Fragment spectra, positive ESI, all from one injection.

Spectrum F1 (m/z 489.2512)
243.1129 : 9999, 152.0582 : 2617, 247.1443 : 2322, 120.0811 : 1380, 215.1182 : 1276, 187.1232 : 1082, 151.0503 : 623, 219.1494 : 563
No confident match or formula. Elutes at 4.0 min.

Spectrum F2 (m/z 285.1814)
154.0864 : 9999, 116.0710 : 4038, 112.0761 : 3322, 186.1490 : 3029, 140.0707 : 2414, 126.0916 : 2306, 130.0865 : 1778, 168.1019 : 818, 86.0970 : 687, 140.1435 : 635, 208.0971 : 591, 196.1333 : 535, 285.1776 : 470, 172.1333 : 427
Ion formula C14H25N2O4+; adduct and structure open. Estimated probability 0.99. Elutes at 4.1 min.

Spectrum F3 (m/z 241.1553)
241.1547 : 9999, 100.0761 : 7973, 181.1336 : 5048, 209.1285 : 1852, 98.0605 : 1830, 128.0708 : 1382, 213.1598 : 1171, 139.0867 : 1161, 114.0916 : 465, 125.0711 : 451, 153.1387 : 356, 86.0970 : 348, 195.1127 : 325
C12H21N2O3+; most likely C12H20N2O3 as [M+H]+. No structure assigned. Class: Carboxylic acids and derivatives. Estimated probability 0.86. Elutes at 4.1 min.
Ranked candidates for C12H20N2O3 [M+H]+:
0.21 Gallaecimonamide B, COC12CCCN1C(=O)C(CC(C)C)NC2=O
0.13 Methylcordysinin A, COC1CCC2C(=O)NC(CC(C)C)C(=O)N12
0.66 none of these

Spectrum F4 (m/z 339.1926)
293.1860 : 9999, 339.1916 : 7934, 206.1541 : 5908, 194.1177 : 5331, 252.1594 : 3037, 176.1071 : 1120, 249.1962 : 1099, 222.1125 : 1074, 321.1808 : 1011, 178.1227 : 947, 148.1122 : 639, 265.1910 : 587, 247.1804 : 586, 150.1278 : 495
Ion formula C17H27N2O5+; adduct and structure open. Estimated probability 0.94. Elutes at 4.1 min.

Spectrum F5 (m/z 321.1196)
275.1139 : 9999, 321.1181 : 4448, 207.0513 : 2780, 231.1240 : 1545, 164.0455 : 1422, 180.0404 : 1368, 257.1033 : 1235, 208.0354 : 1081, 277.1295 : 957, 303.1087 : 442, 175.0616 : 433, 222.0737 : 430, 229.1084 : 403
C14H17N4O5+; most likely C14H16N4O5 as [M+H]+. No structure assigned. Class: Carboxylic acids and derivatives. Estimated probability 1.00. Elutes at 4.1 min.

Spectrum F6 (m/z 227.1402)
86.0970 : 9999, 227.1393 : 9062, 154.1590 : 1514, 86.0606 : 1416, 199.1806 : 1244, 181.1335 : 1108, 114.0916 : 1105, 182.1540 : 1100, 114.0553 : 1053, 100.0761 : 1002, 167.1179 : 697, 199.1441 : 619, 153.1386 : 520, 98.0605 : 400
C11H19N2O3+; most likely C11H18N2O3 as [M+H]+. No structure assigned. Class: Carboxylic acids and derivatives. Estimated probability 0.86. Elutes at 4.1 min.
Ranked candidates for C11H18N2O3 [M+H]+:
0.15 cyclo(L-Leu-L-4-Hyp), CC(C)CC1NC(=O)C2CC(O)CN2C1=O
0.11 CC(C)CC1NC(=O)C2C(O)CCN2C1=O
0.06 CCC(C)C1NC(=O)C2CC(O)CN2C1=O
0.04 CCC(C)C1NC(=O)C2C(O)CCN2C1=O
0.03 CC(C)CC1N=C(O)C2CCC(O)N2C1=O
0.61 none of these

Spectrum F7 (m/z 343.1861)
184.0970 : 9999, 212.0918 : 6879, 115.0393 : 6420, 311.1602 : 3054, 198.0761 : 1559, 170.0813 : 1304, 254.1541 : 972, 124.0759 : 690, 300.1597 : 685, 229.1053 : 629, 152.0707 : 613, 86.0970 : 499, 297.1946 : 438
Main product ions: 311.1602 C15H23N2O5+, 212.0918 C10H14NO4+, 184.0970 C9H14NO3+, 115.0393 C5H7O3+. C16H27N2O6+; most likely C16H26N2O6 as [M+H]+. No structure assigned. Estimated probability 0.99. Elutes at 4.1 min.

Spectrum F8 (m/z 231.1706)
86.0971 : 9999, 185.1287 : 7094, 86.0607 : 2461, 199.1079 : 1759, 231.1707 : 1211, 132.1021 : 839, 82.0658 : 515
Peaks explained: 185.1287 C9H17N2O2+, 132.1021 C6H14NO2+, 86.0971 C5H12N+, 86.0607 C4H8NO+. C11H23N2O3+; most likely C11H22N2O3 as [M+H]+. No structure assigned. Estimated probability 0.96. Elutes at 4.1 min.

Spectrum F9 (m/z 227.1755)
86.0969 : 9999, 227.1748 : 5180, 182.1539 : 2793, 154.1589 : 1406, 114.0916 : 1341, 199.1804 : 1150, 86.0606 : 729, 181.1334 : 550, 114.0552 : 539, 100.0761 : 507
Main product ions: 182.1539 C11H20NO+, 154.1589 C10H20N+, 86.0969 C5H12N+. Ion formula C12H23N2O2+; adduct and structure open. Estimated probability 1.00. Elutes at 4.1 min.

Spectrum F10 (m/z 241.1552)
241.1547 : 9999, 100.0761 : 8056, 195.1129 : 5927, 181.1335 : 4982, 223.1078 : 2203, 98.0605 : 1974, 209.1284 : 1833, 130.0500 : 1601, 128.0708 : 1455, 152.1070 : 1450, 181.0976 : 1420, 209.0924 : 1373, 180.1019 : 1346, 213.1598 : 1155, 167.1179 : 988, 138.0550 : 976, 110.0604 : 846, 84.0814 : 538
C12H21N2O3+; most likely C12H20N2O3 as [M+H]+. No structure assigned. Class: Carboxylic acids and derivatives. Estimated probability 0.83. Elutes at 4.2 min.
Ranked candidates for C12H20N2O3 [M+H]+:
0.21 Gallaecimonamide B, COC12CCCN1C(=O)C(CC(C)C)NC2=O
0.13 Methylcordysinin A, COC1CCC2C(=O)NC(CC(C)C)C(=O)N12
0.66 none of these

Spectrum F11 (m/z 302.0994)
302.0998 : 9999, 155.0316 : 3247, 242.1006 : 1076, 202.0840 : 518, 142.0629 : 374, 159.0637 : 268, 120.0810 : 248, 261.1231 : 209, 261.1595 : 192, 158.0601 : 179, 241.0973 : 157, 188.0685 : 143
C14H17NNaO5+; most likely C14H17NO5 as [M+Na]+. No structure assigned. Another ion of the same compound would help confirm this. Estimated probability 0.91. Elutes at 4.2 min.

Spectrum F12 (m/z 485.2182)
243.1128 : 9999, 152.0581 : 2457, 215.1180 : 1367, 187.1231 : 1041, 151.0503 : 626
Fragments: 243.1128 C14H15N2O2+, 215.1180 C13H15N2O+. Ion formula C28H29N4O4+; adduct and structure open. Estimated probability 0.92. Elutes at 4.2 min.

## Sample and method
Species: Alteromonas
Acquired on: Q Exactive
Preparation in this study: Culture extracts, PPL solid-phase extraction, with or without acidification to pH 2; Q Exactive DDA-MS/MS, native ESI with or without post-column iron addition.
Sample: genotype: wild type; medium: iron-supplemented medium; extract: PPL SPE, acidified to pH 2
Data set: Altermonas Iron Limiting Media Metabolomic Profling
